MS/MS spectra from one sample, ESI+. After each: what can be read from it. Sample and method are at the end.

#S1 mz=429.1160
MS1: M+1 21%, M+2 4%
121.0285(18%), 149.0233(100%), 150.0271(11%), 193.0496(87%), 194.0540(9%), 237.0757(25%) <C12H13O5+ (C10H8O4 lost)>, 313.0710(5%) <C17H13O6+ (C5H8O3 lost)>, 341.0640(45%) <C18H13O7+ (C4H8O2 lost)>, 342.0674(7%), 385.0905(46%) <C20H17O8+ (C2H4O lost)>, 386.0936(6%), 429.1161(51%) <precursor>
Ion C22H21O9+, likely [M+H]+ of C22H20O9; structure open. Likely class: Carboxylic acids and derivatives. Eluted at 1067 s. CE 15.
Chance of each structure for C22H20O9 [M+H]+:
- 30% O=C1OCCOCCOC(=O)c2ccc(cc2)C(=O)OCCOC(=O)c2ccc1cc2
- 8% O=C1OCCOCCOC(=O)c2cccc(c2)C(=O)OCCOC(=O)c2cccc1c2
- 62% other

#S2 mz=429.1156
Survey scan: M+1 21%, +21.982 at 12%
121.0283(21%), 139.0392(4%) <C7H7O3+>, 147.0656(5%) <C6H11O4+>, 149.0235(100%), 150.0290(6%), 193.0496(72%), 237.0751(31%) <C12H13O5+ (C10H8O4 lost)>, 297.0392(4%) <C16H9O6+ (C6H12O3 lost)>, 311.2952(4%), 313.0721(6%) <C17H13O6+ (C5H8O3 lost)>, 341.0643(35%) <C18H13O7+ (C4H8O2 lost)>, 385.0878(36%), 386.0926(6%), 429.1163(39%) <precursor>
The ion is C22H21O9+. Likely class: Carboxylic acids and derivatives. Eluted at 1185 s. CE 15.

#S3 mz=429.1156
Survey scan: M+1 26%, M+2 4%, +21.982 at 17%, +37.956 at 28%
121.0278(18%), 149.0231(100%), 150.0264(10%), 193.0488(71%), 194.0542(7%), 237.0757(40%) <C12H13O5+ (C10H8O4 lost)>, 311.2919(16%), 313.0688(5%), 341.0641(43%) <C18H13O7+ (C4H8O2 lost)>, 342.0676(10%), 385.0901(53%) <C20H17O8+ (C2H4O lost)>, 386.0887(7%), 386.0960(7%), 429.1152(43%) <precursor>
Ion C22H21O9+, likely [M+H]+ of C22H20O9; structure open. Likely class: Carboxylic acids and derivatives. Eluted at 1435 s. CE 15.
Chance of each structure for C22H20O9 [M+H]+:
- 30% O=C1OCCOCCOC(=O)c2ccc(cc2)C(=O)OCCOC(=O)c2ccc1cc2
- 8% O=C1OCCOCCOC(=O)c2cccc(c2)C(=O)OCCOC(=O)c2cccc1c2
- 62% other

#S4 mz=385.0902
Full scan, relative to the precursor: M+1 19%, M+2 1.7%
121.0290(22%), 149.0231(100%), 150.0252(9%), 150.0290(6%), 193.0501(82%), 194.0505(10%), 313.0693(6%) <C17H13O6+ (C3H4O2 lost)>, 341.0647(34%) <C18H13O7+ (C2H4O lost)>, 342.0659(4%), 385.0889(38%) <precursor>
The ion is C20H17O8+. Eluted at 997 s. CE 15.

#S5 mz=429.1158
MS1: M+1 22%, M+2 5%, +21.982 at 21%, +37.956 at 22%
121.0284(19%), 149.0206(38%), 149.0244(75%), 150.0256(9%), 193.0489(100%), 194.0542(11%), 237.0755(45%) <C12H13O5+ (C10H8O4 lost)>, 238.0778(5%), 311.2935(9%), 311.3006(5%), 313.0704(10%) <C17H13O6+ (C5H8O3 lost)>, 341.0196(5%), 341.0649(51%) <C18H13O7+ (C4H8O2 lost)>, 342.0643(6%), 385.0900(30%) <C20H17O8+ (C2H4O lost)>, 386.0938(10%), 429.1109(20%), 429.1190(43%) <precursor>
Ion C22H21O9+, likely [M+H]+ of C22H20O9; structure open. Likely class: Carboxylic acids and derivatives. Eluted at 1403 s. CE 15.
Chance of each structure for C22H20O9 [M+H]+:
- 30% O=C1OCCOCCOC(=O)c2ccc(cc2)C(=O)OCCOC(=O)c2ccc1cc2
- 8% O=C1OCCOCCOC(=O)c2cccc(c2)C(=O)OCCOC(=O)c2cccc1c2
- 62% other

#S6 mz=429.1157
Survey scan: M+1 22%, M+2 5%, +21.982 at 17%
121.0282(23%), 149.0230(100%), 150.0257(6%), 193.0494(76%), 194.0521(12%), 237.0754(31%) <C12H13O5+ (C10H8O4 lost)>, 311.2947(5%), 313.0718(8%) <C17H13O6+ (C5H8O3 lost)>, 341.0649(35%) <C18H13O7+ (C4H8O2 lost)>, 342.0685(14%), 385.0900(41%) <C20H17O8+ (C2H4O lost)>, 429.1152(36%) <precursor>
Ion C22H21O9+, likely [M+H]+ of C22H20O9; structure open. Likely class: Carboxylic acids and derivatives. Eluted at 1202 s. CE 15.
Chance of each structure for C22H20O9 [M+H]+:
- 30% O=C1OCCOCCOC(=O)c2ccc(cc2)C(=O)OCCOC(=O)c2ccc1cc2
- 8% O=C1OCCOCCOC(=O)c2cccc(c2)C(=O)OCCOC(=O)c2cccc1c2
- 62% other

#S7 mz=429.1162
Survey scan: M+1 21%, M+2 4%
121.0284(23%), 149.0232(100%), 150.0264(6%), 193.0494(84%), 194.0523(7%), 237.0755(27%) <C12H13O5+ (C10H8O4 lost)>, 313.0674(4%), 341.0648(42%) <C18H13O7+ (C4H8O2 lost)>, 342.0676(8%), 385.0901(45%) <C20H17O8+ (C2H4O lost)>, 386.0927(8%), 429.1160(48%) <precursor>
Ion C22H21O9+, likely [M+H]+ of C22H20O9; structure open. Likely class: Carboxylic acids and derivatives. Eluted at 981 s. CE 15.
Chance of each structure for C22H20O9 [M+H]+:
- 30% O=C1OCCOCCOC(=O)c2ccc(cc2)C(=O)OCCOC(=O)c2ccc1cc2
- 8% O=C1OCCOCCOC(=O)c2cccc(c2)C(=O)OCCOC(=O)c2cccc1c2
- 62% other

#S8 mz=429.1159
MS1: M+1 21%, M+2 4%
121.0285(19%), 149.0231(100%), 150.0264(9%), 193.0495(85%), 194.0524(11%), 237.0744(26%), 311.2913(5%), 313.0714(5%) <C17H13O6+ (C5H8O3 lost)>, 324.9853(5%), 341.0166(6%), 341.0640(44%) <C18H13O7+ (C4H8O2 lost)>, 342.0657(7%), 385.0908(50%) <C20H17O8+ (C2H4O lost)>, 386.0963(8%), 429.1172(48%) <precursor>
Ion C22H21O9+, likely [M+H]+ of C22H20O9; structure open. Likely class: Carboxylic acids and derivatives. Eluted at 1117 s. CE 15.
Chance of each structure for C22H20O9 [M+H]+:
- 30% O=C1OCCOCCOC(=O)c2ccc(cc2)C(=O)OCCOC(=O)c2ccc1cc2
- 8% O=C1OCCOCCOC(=O)c2cccc(c2)C(=O)OCCOC(=O)c2cccc1c2
- 62% other

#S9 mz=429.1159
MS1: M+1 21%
121.0286(17%), 149.0233(100%), 150.0269(9%), 193.0495(81%), 194.0521(10%), 237.0753(28%) <C12H13O5+ (C10H8O4 lost)>, 313.0709(6%) <C17H13O6+ (C5H8O3 lost)>, 341.0641(41%) <C18H13O7+ (C4H8O2 lost)>, 342.0681(7%), 385.0901(43%) <C20H17O8+ (C2H4O lost)>, 386.0941(8%), 429.1151(48%) <precursor>
Ion C22H21O9+, likely [M+H]+ of C22H20O9; structure open. Likely class: Carboxylic acids and derivatives. Eluted at 1014 s. CE 15.
Chance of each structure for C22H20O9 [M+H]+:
- 30% O=C1OCCOCCOC(=O)c2ccc(cc2)C(=O)OCCOC(=O)c2ccc1cc2
- 8% O=C1OCCOCCOC(=O)c2cccc(c2)C(=O)OCCOC(=O)c2cccc1c2
- 62% other

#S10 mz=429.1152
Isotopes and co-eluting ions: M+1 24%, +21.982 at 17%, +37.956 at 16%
121.0281(19%), 149.0233(100%), 150.0251(8%), 193.0493(76%), 237.0732(28%), 311.2901(6%), 313.0725(5%), 341.0653(43%) <C18H13O7+ (C4H8O2 lost)>, 342.0684(7%), 385.0890(46%), 386.0978(5%), 429.1144(44%) <precursor>
Ion C22H21O9+, likely [M+H]+ of C22H20O9; structure open. Likely class: Carboxylic acids and derivatives. Eluted at 1318 s. CE 15.
Chance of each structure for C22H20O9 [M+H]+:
- 30% O=C1OCCOCCOC(=O)c2ccc(cc2)C(=O)OCCOC(=O)c2ccc1cc2
- 8% O=C1OCCOCCOC(=O)c2cccc(c2)C(=O)OCCOC(=O)c2cccc1c2
- 62% other

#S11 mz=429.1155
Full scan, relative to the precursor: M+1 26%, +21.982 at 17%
121.0275(22%), 149.0232(100%), 150.0248(5%), 193.0499(77%), 194.0529(8%), 237.0752(33%) <C12H13O5+ (C10H8O4 lost)>, 238.0797(5%), 311.2910(5%), 324.9865(5%), 325.3273(4%), 341.0175(8%), 341.0648(43%) <C18H13O7+ (C4H8O2 lost)>, 342.0605(6%), 385.0853(22%), 385.0932(26%) <C20H17O8+ (C2H4O lost)>, 386.0941(9%), 429.1168(48%) <precursor>
Ion C22H21O9+, likely [M+H]+ of C22H20O9; structure open. Likely class: Carboxylic acids and derivatives. Eluted at 1218 s. CE 15.
Chance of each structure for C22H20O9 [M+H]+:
- 30% O=C1OCCOCCOC(=O)c2ccc(cc2)C(=O)OCCOC(=O)c2ccc1cc2
- 8% O=C1OCCOCCOC(=O)c2cccc(c2)C(=O)OCCOC(=O)c2cccc1c2
- 62% other

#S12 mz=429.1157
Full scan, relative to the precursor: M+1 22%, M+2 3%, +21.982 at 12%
121.0290(13%), 149.0233(100%), 150.0253(6%), 193.0497(82%), 237.0756(27%) <C12H13O5+ (C10H8O4 lost)>, 238.0787(4%), 297.0397(5%) <C16H9O6+ (C6H12O3 lost)>, 311.2928(4%), 313.0717(7%) <C17H13O6+ (C5H8O3 lost)>, 341.0175(6%), 341.0644(45%) <C18H13O7+ (C4H8O2 lost)>, 385.0901(40%) <C20H17O8+ (C2H4O lost)>, 386.0954(10%), 429.1159(52%) <precursor>
Ion C22H21O9+, likely [M+H]+ of C22H20O9; structure open. Likely class: Carboxylic acids and derivatives. Eluted at 1151 s. CE 15.
Chance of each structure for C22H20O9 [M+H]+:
- 30% O=C1OCCOCCOC(=O)c2ccc(cc2)C(=O)OCCOC(=O)c2ccc1cc2
- 8% O=C1OCCOCCOC(=O)c2cccc(c2)C(=O)OCCOC(=O)c2cccc1c2
- 62% other

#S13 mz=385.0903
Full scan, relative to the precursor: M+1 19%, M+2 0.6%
121.0284(16%), 149.0232(100%), 150.0264(7%), 193.0495(62%), 194.0529(11%), 341.0647(27%) <C18H13O7+ (C2H4O lost)>, 385.0898(36%) <precursor>
The ion is C20H17O8+. Eluted at 1012 s. CE 15.

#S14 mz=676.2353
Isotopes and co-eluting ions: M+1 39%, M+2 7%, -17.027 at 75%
109.1010(10%) <C8H13+>, 121.0290(14%), 149.0233(89%), 150.0278(8%), 193.0491(78%), 257.1141(9%), 257.1192(7%), 301.1422(31%), 341.0645(34%), 385.0897(50%), 386.0928(9%), 493.1858(11%), 533.1053(17%) <C21H18FN6O10+ (C8H17NO lost)>, 534.1040(9%), 641.2080(7%), 659.2089(100%) <C29H32FN6O11+ (NH3 lost)>, 660.2128(43%), 661.2167(7%)
Formula only (level 4): ion C29H35FN7O11+; adduct uncertain. Eluted at 1428 s. CE 15.

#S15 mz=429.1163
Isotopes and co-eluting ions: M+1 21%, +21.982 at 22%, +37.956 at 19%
121.0293(18%), 149.0239(100%), 150.0256(5%), 193.0498(72%), 194.0512(5%), 237.0759(25%) <C12H13O5+ (C10H8O4 lost)>, 311.2995(5%), 313.0693(5%) <C17H13O6+ (C5H8O3 lost)>, 341.0655(27%) <C18H13O7+ (C4H8O2 lost)>, 342.0712(7%), 385.0927(35%) <C20H17O8+ (C2H4O lost)>, 386.0898(6%), 429.1157(47%) <precursor>
Ion C22H21O9+, likely [M+H]+ of C22H20O9; structure open. Likely class: Carboxylic acids and derivatives. Eluted at 1386 s. CE 15.
Chance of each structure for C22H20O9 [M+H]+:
- 30% O=C1OCCOCCOC(=O)c2ccc(cc2)C(=O)OCCOC(=O)c2ccc1cc2
- 8% O=C1OCCOCCOC(=O)c2cccc(c2)C(=O)OCCOC(=O)c2cccc1c2
- 62% other

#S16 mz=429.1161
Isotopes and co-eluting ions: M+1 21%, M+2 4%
121.0285(19%), 149.0235(100%), 150.0268(8%), 193.0495(79%), 194.0535(8%), 237.0752(26%) <C12H13O5+ (C10H8O4 lost)>, 313.0704(6%) <C17H13O6+ (C5H8O3 lost)>, 341.0643(45%) <C18H13O7+ (C4H8O2 lost)>, 342.0678(9%), 385.0895(43%), 386.0933(10%), 429.1160(50%) <precursor>
Ion C22H21O9+, likely [M+H]+ of C22H20O9; structure open. Likely class: Carboxylic acids and derivatives. Eluted at 999 s. CE 15.
Chance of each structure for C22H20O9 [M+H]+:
- 30% O=C1OCCOCCOC(=O)c2ccc(cc2)C(=O)OCCOC(=O)c2ccc1cc2
- 8% O=C1OCCOCCOC(=O)c2cccc(c2)C(=O)OCCOC(=O)c2cccc1c2
- 62% other

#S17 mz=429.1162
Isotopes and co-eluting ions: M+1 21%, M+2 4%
121.0284(19%), 149.0234(100%), 150.0250(6%), 150.0291(4%), 193.0492(78%), 194.0526(5%), 237.0754(25%) <C12H13O5+ (C10H8O4 lost)>, 313.0711(5%) <C17H13O6+ (C5H8O3 lost)>, 341.0643(39%) <C18H13O7+ (C4H8O2 lost)>, 385.0902(44%) <C20H17O8+ (C2H4O lost)>, 386.0951(6%), 429.1155(53%) <precursor>
Ion C22H21O9+, likely [M+H]+ of C22H20O9; structure open. Likely class: Carboxylic acids and derivatives. Eluted at 1032 s. CE 15.
Chance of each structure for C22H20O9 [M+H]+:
- 30% O=C1OCCOCCOC(=O)c2ccc(cc2)C(=O)OCCOC(=O)c2ccc1cc2
- 8% O=C1OCCOCCOC(=O)c2cccc(c2)C(=O)OCCOC(=O)c2cccc1c2
- 62% other

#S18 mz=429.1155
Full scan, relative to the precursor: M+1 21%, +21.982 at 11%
121.0278(16%), 147.0650(5%) <C6H11O4+>, 149.0234(100%), 150.0264(9%), 193.0495(85%), 194.0544(6%), 207.0322(4%), 237.0750(28%) <C12H13O5+ (C10H8O4 lost)>, 297.0351(4%), 311.2950(4%), 313.0696(6%) <C17H13O6+ (C5H8O3 lost)>, 341.0170(4%), 341.0649(38%) <C18H13O7+ (C4H8O2 lost)>, 342.0681(5%), 385.0914(31%) <C20H17O8+ (C2H4O lost)>, 386.0927(8%), 429.1144(39%) <precursor>
Ion C22H21O9+, likely [M+H]+ of C22H20O9; structure open. Likely class: Carboxylic acids and derivatives. Eluted at 1168 s. CE 15.
Chance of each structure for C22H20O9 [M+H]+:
- 30% O=C1OCCOCCOC(=O)c2ccc(cc2)C(=O)OCCOC(=O)c2ccc1cc2
- 8% O=C1OCCOCCOC(=O)c2cccc(c2)C(=O)OCCOC(=O)c2cccc1c2
- 62% other

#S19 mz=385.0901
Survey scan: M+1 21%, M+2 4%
121.0287(18%), 149.0233(100%), 150.0273(10%), 193.0496(78%), 194.0508(6%), 313.0673(5%), 341.0647(25%) <C18H13O7+ (C2H4O lost)>, 385.0904(34%) <precursor>
The ion is C20H17O8+. Eluted at 979 s. CE 15.

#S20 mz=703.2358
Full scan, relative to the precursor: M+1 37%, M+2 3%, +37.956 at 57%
109.1004(10%) <C8H13+>, 121.0274(12%), 149.0229(100%), 150.0284(5%), 193.0499(60%), 237.0748(12%) <C11H7N7+•>, 237.0808(9%), 238.0818(5%), 257.1158(8%), 341.0647(21%), 342.0674(7%), 385.0838(6%), 385.0934(9%), 429.1152(5%), 577.1242(20%) <C31H16F3N6O3+ (C7H14N2 lost)>, 577.1368(19%), 578.1403(7%), 703.2347(70%) <precursor>
C38H30F3N8O3+ fits the precursor and fragments; [M+H]+ of C38H29F3N8O3. Structure not assigned. Eluted at 1189 s. CE 15.

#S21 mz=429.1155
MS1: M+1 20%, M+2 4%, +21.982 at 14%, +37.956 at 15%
121.0289(19%), 149.0236(100%), 150.0272(5%), 193.0492(68%), 194.0514(8%), 237.0748(22%) <C12H13O5+ (C10H8O4 lost)>, 313.0690(5%), 341.0648(34%) <C18H13O7+ (C4H8O2 lost)>, 342.0683(9%), 385.0909(42%) <C20H17O8+ (C2H4O lost)>, 386.0914(8%), 429.1149(48%) <precursor>
Ion C22H21O9+, likely [M+H]+ of C22H20O9; structure open. Likely class: Carboxylic acids and derivatives. Eluted at 1285 s. CE 15.
Chance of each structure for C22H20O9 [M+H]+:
- 30% O=C1OCCOCCOC(=O)c2ccc(cc2)C(=O)OCCOC(=O)c2ccc1cc2
- 8% O=C1OCCOCCOC(=O)c2cccc(c2)C(=O)OCCOC(=O)c2cccc1c2
- 62% other

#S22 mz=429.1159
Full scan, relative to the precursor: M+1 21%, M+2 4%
121.0283(20%), 149.0232(100%), 150.0266(8%), 193.0493(83%), 194.0530(6%), 237.0758(31%) <C12H13O5+ (C10H8O4 lost)>, 238.0785(5%), 313.0699(7%) <C17H13O6+ (C5H8O3 lost)>, 341.0644(36%) <C18H13O7+ (C4H8O2 lost)>, 342.0674(6%), 385.0908(43%) <C20H17O8+ (C2H4O lost)>, 386.0946(10%), 429.1161(48%) <precursor>
Ion C22H21O9+, likely [M+H]+ of C22H20O9; structure open. Likely class: Carboxylic acids and derivatives. Eluted at 1049 s. CE 15.
Chance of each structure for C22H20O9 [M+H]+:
- 30% O=C1OCCOCCOC(=O)c2ccc(cc2)C(=O)OCCOC(=O)c2ccc1cc2
- 8% O=C1OCCOCCOC(=O)c2cccc(c2)C(=O)OCCOC(=O)c2cccc1c2
- 62% other

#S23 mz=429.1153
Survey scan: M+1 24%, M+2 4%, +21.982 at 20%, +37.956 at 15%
121.0276(19%), 139.0378(6%), 149.0232(100%), 150.0259(12%), 193.0493(87%), 194.0532(8%), 237.0751(48%) <C12H13O5+ (C10H8O4 lost)>, 238.0795(4%), 297.0352(4%), 297.0411(5%), 313.0686(8%), 325.3293(5%), 326.9673(6%), 341.0631(45%), 342.0672(6%), 385.0906(51%) <C20H17O8+ (C2H4O lost)>, 386.0941(9%), 429.1154(29%) <precursor>
Ion C22H21O9+, likely [M+H]+ of C22H20O9; structure open. Likely class: Carboxylic acids and derivatives. Eluted at 1302 s. CE 15.
Chance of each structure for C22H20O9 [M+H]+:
- 30% O=C1OCCOCCOC(=O)c2ccc(cc2)C(=O)OCCOC(=O)c2ccc1cc2
- 8% O=C1OCCOCCOC(=O)c2cccc(c2)C(=O)OCCOC(=O)c2cccc1c2
- 62% other

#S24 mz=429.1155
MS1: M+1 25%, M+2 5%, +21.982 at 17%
121.0280(21%), 149.0228(100%), 150.0277(17%), 193.0487(91%), 194.0526(12%), 237.0751(36%) <C12H13O5+ (C10H8O4 lost)>, 281.0991(4%), 297.0361(4%), 311.2909(6%), 325.3281(4%), 341.0623(31%), 341.0706(10%), 342.0646(14%), 342.0720(5%), 385.0908(40%) <C20H17O8+ (C2H4O lost)>, 386.0977(5%), 429.1161(56%) <precursor>
Ion C22H21O9+, likely [M+H]+ of C22H20O9; structure open. Likely class: Carboxylic acids and derivatives. Eluted at 1268 s. CE 15.
Chance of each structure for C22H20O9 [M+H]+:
- 30% O=C1OCCOCCOC(=O)c2ccc(cc2)C(=O)OCCOC(=O)c2ccc1cc2
- 8% O=C1OCCOCCOC(=O)c2cccc(c2)C(=O)OCCOC(=O)c2cccc1c2
- 62% other

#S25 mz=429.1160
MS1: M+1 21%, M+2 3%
121.0283(19%), 149.0232(100%), 150.0266(10%), 193.0493(73%), 194.0523(10%), 237.0755(36%) <C12H13O5+ (C10H8O4 lost)>, 341.0642(43%) <C18H13O7+ (C4H8O2 lost)>, 342.0665(7%), 385.0894(36%), 386.0975(6%), 429.1166(37%) <precursor>
Ion C22H21O9+, likely [M+H]+ of C22H20O9; structure open. Likely class: Carboxylic acids and derivatives. Eluted at 1083 s. CE 15.
Chance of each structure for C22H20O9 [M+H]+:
- 30% O=C1OCCOCCOC(=O)c2ccc(cc2)C(=O)OCCOC(=O)c2ccc1cc2
- 8% O=C1OCCOCCOC(=O)c2cccc(c2)C(=O)OCCOC(=O)c2cccc1c2
- 62% other

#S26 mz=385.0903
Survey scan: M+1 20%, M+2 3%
121.0285(28%), 149.0232(100%), 150.0274(6%), 193.0488(77%), 194.0531(7%), 297.0399(5%) <C16H9O6+ (C4H8O2 lost)>, 313.0677(5%), 341.0641(37%) <C18H13O7+ (C2H4O lost)>, 342.0654(7%), 385.0916(36%) <precursor>
The ion is C20H17O8+. Eluted at 1042 s. CE 15.

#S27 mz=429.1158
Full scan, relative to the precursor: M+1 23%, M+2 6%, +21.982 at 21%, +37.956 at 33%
121.0287(19%), 149.0234(100%), 150.0273(6%), 193.0491(90%), 194.0526(11%), 237.0751(31%) <C12H13O5+ (C10H8O4 lost)>, 297.0380(5%) <C16H9O6+ (C6H12O3 lost)>, 311.2938(9%), 325.0626(5%), 341.0639(45%), 342.0701(8%), 385.0905(52%) <C20H17O8+ (C2H4O lost)>, 386.0925(7%), 429.1155(47%) <precursor>
Ion C22H21O9+, likely [M+H]+ of C22H20O9; structure open. Likely class: Carboxylic acids and derivatives. Eluted at 1469 s. CE 15.
Chance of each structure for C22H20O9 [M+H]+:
- 30% O=C1OCCOCCOC(=O)c2ccc(cc2)C(=O)OCCOC(=O)c2ccc1cc2
- 8% O=C1OCCOCCOC(=O)c2cccc(c2)C(=O)OCCOC(=O)c2cccc1c2
- 62% other

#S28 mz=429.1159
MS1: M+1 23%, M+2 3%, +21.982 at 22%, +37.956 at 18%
121.0283(25%), 149.0231(100%), 150.0275(11%), 193.0498(88%), 194.0560(4%), 237.0767(23%) <C12H13O5+ (C10H8O4 lost)>, 238.0788(4%), 311.2960(6%), 313.0697(6%) <C17H13O6+ (C5H8O3 lost)>, 341.0565(7%), 341.0667(34%) <C18H13O7+ (C4H8O2 lost)>, 342.0646(6%), 385.0912(52%) <C20H17O8+ (C2H4O lost)>, 386.0914(5%), 386.1020(5%), 429.1156(53%) <precursor>
Ion C22H21O9+, likely [M+H]+ of C22H20O9; structure open. Likely class: Carboxylic acids and derivatives. Eluted at 1335 s. CE 15.
Chance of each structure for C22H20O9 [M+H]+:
- 30% O=C1OCCOCCOC(=O)c2ccc(cc2)C(=O)OCCOC(=O)c2ccc1cc2
- 8% O=C1OCCOCCOC(=O)c2cccc(c2)C(=O)OCCOC(=O)c2cccc1c2
- 62% other

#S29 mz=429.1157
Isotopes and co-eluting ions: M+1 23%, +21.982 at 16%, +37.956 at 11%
121.0284(14%), 149.0233(100%), 150.0269(7%), 193.0493(72%), 194.0513(7%), 237.0750(32%) <C12H13O5+ (C10H8O4 lost)>, 311.2919(4%), 341.0643(36%) <C18H13O7+ (C4H8O2 lost)>, 385.0907(40%) <C20H17O8+ (C2H4O lost)>, 429.1158(49%) <precursor>
Ion C22H21O9+, likely [M+H]+ of C22H20O9; structure open. Likely class: Carboxylic acids and derivatives. Eluted at 1235 s. CE 15.
Chance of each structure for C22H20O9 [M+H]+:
- 30% O=C1OCCOCCOC(=O)c2ccc(cc2)C(=O)OCCOC(=O)c2ccc1cc2
- 8% O=C1OCCOCCOC(=O)c2cccc(c2)C(=O)OCCOC(=O)c2cccc1c2
- 62% other

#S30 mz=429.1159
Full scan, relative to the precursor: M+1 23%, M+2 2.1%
121.0282(18%), 149.0228(100%), 150.0270(9%), 193.0495(73%), 194.0531(8%), 237.0760(32%) <C12H13O5+ (C10H8O4 lost)>, 311.2932(4%), 313.0689(6%), 341.0162(5%), 341.0647(38%) <C18H13O7+ (C4H8O2 lost)>, 385.0901(44%) <C20H17O8+ (C2H4O lost)>, 386.0919(8%), 429.1160(50%) <precursor>
Ion C22H21O9+, likely [M+H]+ of C22H20O9; structure open. Likely class: Carboxylic acids and derivatives. Eluted at 1100 s. CE 15.
Chance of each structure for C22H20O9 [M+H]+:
- 30% O=C1OCCOCCOC(=O)c2ccc(cc2)C(=O)OCCOC(=O)c2ccc1cc2
- 8% O=C1OCCOCCOC(=O)c2cccc(c2)C(=O)OCCOC(=O)c2cccc1c2
- 62% other

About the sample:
MS platform: Waters SYNAPT G2-S
